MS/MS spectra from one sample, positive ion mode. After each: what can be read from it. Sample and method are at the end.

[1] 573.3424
strong (>30%): 455.279 [C28H39O5+]
medium (5-30%): 69.034 [C4H5O+] 95.050 [C6H7O+] 113.060 [C6H9O2+] 127.076 [C7H11O2+] 145.086 [C7H13O3+] 251.180 [C19H23+] 293.190 [C21H25O+] 311.200 [C21H27O2+] 555.333 [C33H47O7+ (loss of H2O)]
weak (<5%): 59.050 67.055 83.050 87.045 107.086 133.101 155.086 157.101 249.164 275.180 393.244 411.253
Which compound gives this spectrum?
The ion is C33H49O8+. (p = 0.98). It comes off at 398 s.

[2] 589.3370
strong (>30%): 471.274 [C28H39O6+]
medium (5-30%): 69.034 [C4H5O+] 85.029 [C4H5O2+] 113.060 [C6H9O2+] 145.086 [C7H13O3+] 293.189 [C21H25O+] 309.184 [C21H25O2+] 311.199 455.279 [C28H39O5+] 571.328 [C33H47O8+ (loss of H2O)]
weak (<5%): 83.050 [C5H7O+] 85.065 95.050 127.076 133.101 143.070 155.086 249.165 [C19H21+] 251.179 [C19H23+] 338.131 339.663 544.363
Best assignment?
The ion is C33H49O9+. Class: Steroids and steroid derivatives. (p = 0.97). It comes off at 400 s.

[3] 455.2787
strong (>30%): 455.279 [precursor]
medium (5-30%): 69.034 [C4H5O+] 95.050 [C6H7O+] 113.060 [C6H9O2+] 145.086 [C7H13O3+] 293.190 [C21H25O+]
weak (<5%): 59.050 [C3H7O+] 61.029 [C2H5O2+] 75.021 87.044 [C4H7O2+] 127.075 [C7H11O2+] 133.101 [C10H13+] 175.024 336.252
Annotation?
Ion formula probably C28H39O5+. Possibly formed in the source. (p = 0.85). It comes off at 399 s.

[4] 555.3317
strong (>30%): 455.279 [C28H39O5+]
medium (5-30%): 69.034 [C4H5O+] 95.050 [C6H7O+] 113.060 [C6H9O2+] 145.086 [C7H13O3+] 293.190 [C21H25O+]
weak (<5%): 59.050 81.034 83.050 87.045 121.102 127.076 133.101 143.086 155.085 157.101 173.095 249.164 251.179 275.179 311.202 555.332 [precursor]
Annotation?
The ion is C33H47O7+. Another ion of the same compound would help confirm this. (p = 0.96). It comes off at 400 s.

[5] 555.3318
strong (>30%): 455.279 [C28H39O5+]
medium (5-30%): 69.034 [C4H5O+] 95.050 [C6H7O+] 113.060 [C6H9O2+] 145.086 [C7H13O3+] 293.190 [C21H25O+]
weak (<5%): 59.050 67.055 83.050 87.044 121.101 127.076 143.086 155.086 157.101 173.096 185.133 249.164 251.179 275.180 311.200 555.331 [precursor]
Which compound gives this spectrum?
The ion is C33H47O7+. Another ion of the same compound would help confirm this. (p = 0.92). It comes off at 398 s.

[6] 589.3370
strong (>30%): 471.275 [C28H39O6+]
medium (5-30%): 69.034 [C4H5O+] 85.029 [C4H5O2+] 95.050 [C6H7O+] 113.060 [C6H9O2+] 127.076 [C7H11O2+] 145.086 [C7H13O3+] 293.190 [C21H25O+] 309.185 [C21H25O2+] 311.200 [C21H27O2+] 455.277 571.328 [C33H47O8+ (loss of H2O)]
weak (<5%): 83.050 85.065 155.085 [C12H11+] 195.116 213.206 249.164 251.179 [C19H23+] 275.177 409.242 512.296
Best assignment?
The ion is C33H49O9+. Class: Steroids and steroid derivatives. (p = 0.97). It comes off at 401 s.

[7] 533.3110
strong (>30%): 113.060 [C6H9O2+] 145.086 [C7H13O3+] 455.279 [C28H39O5+ (loss of C2H6O3)]
medium (5-30%): 69.034 [C4H5O+] 95.050 [C6H7O+] 127.076 [C7H11O2+] 251.180 [C19H23+] 293.190 [C21H25O+] 311.200 [C21H27O2+] 353.212 [C23H29O3+] 515.303 [C30H43O7+ (loss of H2O)]
weak (<5%): 53.971 118.100 371.223 [C23H31O4+]
What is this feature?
The ion is C30H45O8+. (p = 1.00). It comes off at 398 s.

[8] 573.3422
strong (>30%): 455.279 [C28H39O5+]
medium (5-30%): 69.034 [C4H5O+] 95.050 [C6H7O+] 113.060 [C6H9O2+] 145.086 [C7H13O3+] 251.179 [C19H23+] 293.190 [C21H25O+] 311.200 [C21H27O2+] 555.331 [C33H47O7+ (loss of H2O)]
weak (<5%): 59.050 83.050 87.045 107.086 127.076 [C7H11O2+] 133.101 155.086 157.101 183.116 249.163 275.179 393.242 411.253
Best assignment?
The ion is C33H49O8+. (p = 0.98). It comes off at 400 s.

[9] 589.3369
strong (>30%): 471.274 [C28H39O6+]
medium (5-30%): 69.034 [C4H5O+] 83.050 [C5H7O+] 85.029 [C4H5O2+] 95.050 [C6H7O+] 113.060 [C6H9O2+] 127.076 [C7H11O2+] 145.086 [C7H13O3+] 293.190 [C21H25O+] 309.184 [C21H25O2+] 311.202 [C21H27O2+] 455.279 [C28H39O5+] 571.325 [C33H47O8+ (loss of H2O)]
weak (<5%): 59.050 [C3H7O+] 85.066 [C5H9O+] 87.045 [C4H7O2+] 131.086 249.163 251.179 [C19H23+] 267.173 275.182 291.173 [C21H23O+]
Annotation?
The ion is C33H49O9+. (p = 0.97). It comes off at 398 s.

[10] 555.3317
strong (>30%): 455.279 [C28H39O5+]
medium (5-30%): 69.034 [C4H5O+] 95.050 [C6H7O+] 113.060 [C6H9O2+] 145.086 [C7H13O3+] 293.190 [C21H25O+]
weak (<5%): 59.050 67.055 83.050 93.070 105.070 121.102 127.076 [C7H11O2+] 133.101 143.086 155.085 157.102 185.132 211.148 249.163 251.180 555.333 [precursor]
Which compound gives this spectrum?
The ion is C33H47O7+. Another ion of the same compound would help confirm this. (p = 0.96). It comes off at 399 s.

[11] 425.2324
strong (>30%): 307.169 [C21H23O2+] 407.221 [C26H31O4+ (loss of H2O)]
medium (5-30%): 83.050 [C5H7O+] 171.080 [C12H11O+] 173.096 [C12H13O+] 215.107 [C14H15O2+] 247.150 [C19H19+] 265.159 [C19H21O+] 279.176 [C20H23O+] 289.160 [C21H21O+] 325.179 [C21H25O3+] 425.231 [precursor]
weak (<5%): 55.055 59.050 81.071 105.071 131.086 155.086 213.092 261.165 283.171 295.169 [C20H23O2+]
What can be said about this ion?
The ion is C26H33O5+. (p = 0.94). It comes off at 399 s.

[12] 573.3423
strong (>30%): 455.279 [C28H39O5+]
medium (5-30%): 69.034 [C4H5O+] 95.050 [C6H7O+] 113.060 [C6H9O2+] 145.086 [C7H13O3+] 251.179 [C19H23+] 293.190 [C21H25O+] 311.201 [C21H27O2+] 555.331 [C33H47O7+ (loss of H2O)]
weak (<5%): 59.050 67.055 81.070 83.050 85.065 127.076 [C7H11O2+] 133.101 155.086 157.101 249.164 275.179 393.241 411.254
What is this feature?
The ion is C33H49O8+. (p = 0.98). It comes off at 399 s.

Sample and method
Species: Stapelia gigantea
Acquired on: Orbitrap Fusion
Study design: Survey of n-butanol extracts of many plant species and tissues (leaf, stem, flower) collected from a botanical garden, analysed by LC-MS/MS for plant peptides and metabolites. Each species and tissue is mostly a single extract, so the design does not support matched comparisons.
Setting: botanical garden, adult live plants
Material: leaf
Project: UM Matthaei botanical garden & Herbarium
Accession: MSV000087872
